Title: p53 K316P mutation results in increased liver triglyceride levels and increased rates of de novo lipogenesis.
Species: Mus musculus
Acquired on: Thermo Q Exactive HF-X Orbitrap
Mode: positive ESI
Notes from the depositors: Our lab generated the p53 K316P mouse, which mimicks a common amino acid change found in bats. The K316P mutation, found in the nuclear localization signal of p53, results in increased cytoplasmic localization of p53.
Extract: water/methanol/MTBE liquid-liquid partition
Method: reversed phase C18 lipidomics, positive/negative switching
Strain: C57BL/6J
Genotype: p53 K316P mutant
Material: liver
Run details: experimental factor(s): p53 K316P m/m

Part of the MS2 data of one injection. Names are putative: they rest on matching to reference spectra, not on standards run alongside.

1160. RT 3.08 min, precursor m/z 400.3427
57.0706   1
60.0815   13 "C3H10N+"
71.0862   1
85.0290   100 "C4H5O2+"
95.0859   1
144.1021   3
215.0435   2
215.0700   2
239.2371   3
341.2683   10 "C20H37O4+ loss of C3H9N"
400.3422   64 "C23H46NO4+ precursor"
Call: Composition C23H46NO4+; not identified further. Estimated probability 1.00.

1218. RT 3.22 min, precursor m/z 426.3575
57.0341   1
57.0704   1
60.0815   13 "C3H10N+"
69.0706   1
71.0862   1
83.0860   1
85.0289   100 "C4H5O2+"
85.1015   1
95.0860   2
109.1019   1
135.1171   2
144.1020   3
247.2411   1
265.2519   2
269.1748   1
283.1903   1
367.2835   4
426.3576   69 "C25H48NO4+ precursor"
Call: Composition C25H48NO4+; not identified further. Estimated probability 1.00.

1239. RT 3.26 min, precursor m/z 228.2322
69.0705   1 "C5H9+"
71.0863   1 "C5H11+"
74.0608   1 "C3H8NO+"
83.0861   1 "C6H11+"
85.1016   1 "C6H13+"
88.0762   6 "C4H10NO+"
95.0859   1 "C7H11+"
102.0917   3 "C5H12NO+"
116.1070   1 "C6H14NO+"
215.1408   1
228.2323   100 "C14H30NO+ precursor"
Call: Composition C14H30NO+; not identified further. Estimated probability 1.00.

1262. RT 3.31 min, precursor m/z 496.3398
60.0814   3
86.0970   11 "C5H12N+"
104.1074   71 "C5H14NO+"
125.0000   3
184.0735   100 "C5H15NO4P+"
214.7543   2
214.7736   2
214.7930   2
258.1104   1
302.2018   1
313.2750   3
478.3302   9 "C24H49NO6P+ loss of H2O"
496.3394   17 "C24H51NO7P+ precursor"
Call: [M+H]+ of LPC 16:0, C24H50NO7P (rule-based lipid annotation).

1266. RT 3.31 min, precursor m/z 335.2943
55.0548   6 "C4H7+"
57.0707   14 "C4H9+"
67.0549   54 "C5H7+"
69.0704   18 "C5H9+"
71.0859   6 "C5H11+"
79.0548   4 "C6H7+"
81.0704   96 "C6H9+"
83.0861   18 "C6H11+"
91.0543   4 "C7H7+"
93.0702   8 "C7H9+"
95.0860   85 "C7H11+"
97.1014   15 "C7H13+"
107.0857   8 "C8H11+"
109.1015   57 "C8H13+"
121.1018   13 "C9H13+"
123.1170   36 "C9H15+"
127.1120   9 "C8H15O+"
133.1014   4
135.1168   8 "C10H15+"
137.1327   11 "C10H17+"
141.1275   5 "C9H17O+"
145.1017   4 "C11H13+"
147.1171   5 "C11H15+"
149.1321   6 "C11H17+"
151.1483   8 "C11H19+"
161.1322   5 "C12H17+"
163.1488   6 "C12H19+"
187.1488   5
195.1390   4 "C12H19O2+"
209.1550   4
209.1909   3
251.2004   5 "C16H27O2+ loss of C6H12"
289.2893   5 "C21H37+ loss of CH2O2"
299.2769   4
317.2838   20 "C22H37O+ loss of H2O"
335.2951   100 "C22H39O2+ precursor"
Call: Composition C22H39O2+; not identified further. Estimated probability 1.00.

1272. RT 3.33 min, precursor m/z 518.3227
57.0706   1
60.9762   1
60.9793   1
71.0736   1
86.0971   15 "C5H12N+"
104.1075   92 "C5H14NO+"
146.9821   20 "C2H5NaO4P+"
313.2738   14 "C19H37O3+"
415.2211   2
459.2490   100 "C21H41NaO7P+ loss of C3H9N"
518.3222   12 "C24H50NNaO7P+ precursor"
Call: [M+Na]+ of LPC 16:0, C24H50NO7P; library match, given at the level the spectrum supports.

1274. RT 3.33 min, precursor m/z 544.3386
57.0341   2
57.0706   3
60.9749   2
60.9781   3
69.0705   2
71.0733   2
71.0854   2
81.0704   2
83.0858   2
86.0970   33 "C5H12N+"
93.0703   2
95.0860   5 "C7H11+"
97.1017   3
104.1075   45 "C5H14NO+"
109.1016   4
121.1010   2
125.0966   2
135.1167   2
146.9818   100 "C2H5NaO4P+"
184.0734   18
204.9062   1
265.2520   2
302.1633   3
339.2894   51
361.2708   4
485.2643   98 "C23H43NaO7P+ loss of C3H9N"
544.3358   22 "C26H52NNaO7P+ precursor"
Call: Ion C26H52NNaO7P+, likely [M+Na]+ of C26H52NO7P; structure open. Estimated probability 0.96.

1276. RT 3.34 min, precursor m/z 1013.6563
86.0971   13 "C5H12N+"
104.1074   100 "C5H14NO+"
108.1109   2
140.1004   2
146.9819   11 "C2H5NaO4P+"
150.0679   3
164.1718   2
313.2735   8 "C19H37O3+"
376.3174   8
377.3210   4
459.2481   99
518.3218   56
600.3873   2
Call: Composition C48H100N2NaO14P2+; not identified further. Estimated probability 0.99.

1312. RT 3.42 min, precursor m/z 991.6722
86.0970   7 "C5H12N+"
104.1074   86 "C5H14NO+"
125.0000   3
137.1097   1
184.0735   100 "C5H15NO4P+"
215.7642   2
215.7879   5
258.1108   1
313.2735   3
317.2009   1
478.3298   17 "C24H49NO6P+"
496.3400   100
932.1836   1
Call: Composition C48H101N2O14P2+; not identified further. Estimated probability 0.98.

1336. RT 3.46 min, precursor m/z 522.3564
60.0815   3
86.0972   10 "C5H12N+"
104.1076   61 "C5H14NO+"
124.9998   3
184.0737   100 "C5H15NO4P+"
215.1145   1
215.1333   2
215.1590   3
258.1112   2
339.2883   2
504.3461   6 "C26H51NO6P+ loss of H2O"
522.3566   13 "C26H53NO7P+ precursor"
Call: Fragments are those of a lysophosphatidylcholine. Mass fits LPC 18:1, C26H52NO7P, as [M+H]+.

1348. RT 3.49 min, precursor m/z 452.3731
55.0550   2
57.0342   1
60.0815   16 "C3H10N+"
69.0705   8 "C5H9+"
81.0705   3
83.0861   6 "C6H11+"
85.0289   100 "C4H5O2+"
85.1018   1
89.0602   1
95.0860   2
97.1017   6 "C7H13+"
109.1018   2
111.1173   3
135.1169   1
144.1024   4 "C7H14NO2+"
175.1485   1
291.2684   1
452.3734   82 "C27H50NO4+ precursor"
Call: Composition C27H50NO4+; not identified further. Estimated probability 1.00.

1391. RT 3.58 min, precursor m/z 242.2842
88.0764   1
142.1593   3 "C9H20N+"
184.2063   1 "C12H26N+ loss of C4H10"
186.2220   2 "C12H28N+ loss of C4H8"
242.2844   100 "C16H36N+ precursor"
Call: Composition C16H36N+; not identified further. Estimated probability 1.00.

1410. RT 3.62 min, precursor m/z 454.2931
57.0706   4
62.0607   12 "C2H8NO+"
71.0862   3
83.0859   2
85.0290   3
85.1017   3
95.0863   2
109.1020   1
150.1684   1
155.0107   6 "C3H8O5P+"
165.1672   2
216.0635   2
239.2370   3
282.2798   8 "C18H36NO+"
302.2046   2
313.2737   100 "C19H37O3+"
388.4665   2
393.2381   3
Call: [M+H]+ of LPE 16:0, C21H44NO7P (rule-based lipid annotation).

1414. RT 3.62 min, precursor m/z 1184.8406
100.1127   97 "C6H14N+"
104.1072   48 "C5H14NO+"
114.0922   21 "C6H12NO+"
128.1070   34 "C7H14NO+"
142.0863   40 "C7H12NO2+"
145.9460   21
156.1021   72 "C8H14NO2+"
171.1493   45 "C9H19N2O+"
194.1174   29 "C11H16NO2+"
199.1440   99 "C10H19N2O2+"
210.1493   41 "C12H20NO2+"
223.1799   45 "C11H21N5+•"
224.1640   100 "C11H20N4O+•"
251.1752   55
270.1818   18 "C13H24N3O3+"
298.2116   67 "C11H24N9O+"
302.2116   45 "C19H28NO2+"
322.2151   87
323.2324   56 "C14H27N8O+"
330.3542   19
378.2739   26
397.2806   52
425.3104   87
435.2950   21
449.3132   38
548.3731   36
567.3923   18
675.4749   39
709.0815   18
826.7462   18
913.2228   17
Call: Composition C62H110N11O11+; not identified further. Estimated probability 0.92.

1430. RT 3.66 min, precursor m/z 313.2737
55.0550   1 "C4H7+"
57.0342   4 "C3H5O+"
57.0706   21 "C4H9+"
60.9158   1
67.0549   3 "C5H7+"
69.0704   4 "C5H9+"
71.0862   17 "C5H11+"
81.0704   7 "C6H9+"
83.0859   6 "C6H11+"
85.1017   13 "C6H13+"
89.0603   1
95.0860   11 "C7H11+"
97.1015   4 "C7H13+"
99.1174   1 "C7H15+"
103.0756   1 "C5H11O2+"
107.0961   1
109.1015   6 "C8H13+"
111.1168   1 "C8H15+"
123.1168   2 "C9H15+"
137.1320   1
214.9936   6
239.2364   2
257.2477   2 "C16H33O2+ loss of C3H4O"
266.9110   1
268.2632   5
302.2079   1
313.2739   100 "C19H37O3+ precursor"
Call: Composition C19H37O3+; not identified further. Possibly formed in the source. Estimated probability 1.00.

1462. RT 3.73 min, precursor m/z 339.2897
55.0549   8 "C4H7+"
57.0341   4 "C3H5O+"
57.0705   6 "C4H9+"
67.0548   8 "C5H7+"
69.0706   18 "C5H9+"
71.0861   4 "C5H11+"
79.0545   2 "C6H7+"
81.0704   12 "C6H9+"
83.0861   18 "C6H11+"
85.1017   3 "C6H13+"
93.0703   4 "C7H9+"
95.0858   15 "C7H11+"
97.0653   2 "C6H9O+"
97.1017   10 "C7H13+"
107.0857   4 "C8H11+"
109.1015   9 "C8H13+"
111.0805   2 "C7H11O+"
111.1171   4 "C8H15+"
121.1017   9 "C9H13+"
123.1169   2 "C9H15+"
135.1169   7 "C10H15+"
137.1318   2
149.1327   3 "C11H17+"
215.2242   7
215.2494   2
225.8221   2
265.2518   2
288.1961   2
302.2081   2
339.2897   100 "C21H39O3+ precursor"
Call: Ion C21H39O3+, likely [M+H-H2O]+ of C21H40O4; structure open. Estimated probability 0.97.

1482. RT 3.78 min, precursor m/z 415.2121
85.0290   7 "C4H5O2+"
89.0604   3
119.0858   100 "C9H11+"
133.0862   1
186.0524   1
215.8728   6
269.0885   1
344.9798   1
Call: Ion formula probably C24H31O6+. Estimated probability 0.50.
Possible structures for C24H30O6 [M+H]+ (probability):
  Dimethyldibenzylidene sorbitol, Cc1ccc(C2OC3COC(c4ccc(C)c(C)c4)OC3C(C(O)CO)O2)cc1C, p=0.16
  CCc1ccc(C2OC3COC(c4ccc(CC)cc4)OC3C(C(O)CO)O2)cc1, p=0.03
  none of these, p=0.81

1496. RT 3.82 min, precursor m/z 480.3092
57.0708   3
60.0815   2
60.9615   2
62.0608   17 "C2H8NO+"
69.0707   3
81.0705   4
83.0861   4 "C6H11+"
86.0970   11 "C5H12N+"
95.0860   5 "C7H11+"
97.1015   2
104.1073   24 "C5H14NO+"
109.1012   3
121.1007   3
124.9994   4 "C2H6O4P+"
149.1337   2
155.0109   5 "C3H8O5P+"
181.0260   6 "C5H10O5P+"
184.0734   12 "C5H15NO4P+"
216.0634   2
218.1828   3
218.2017   3
221.8645   2
240.0998   7 "C8H19NO5P+"
244.1561   2
265.2523   3
302.1700   2
308.2951   8 "C20H38NO+"
339.2894   100 "C21H39O3+"
Call: Composition C23H47NO7P+; not identified further. Likely class: Glycerophospholipids. Estimated probability 1.00.
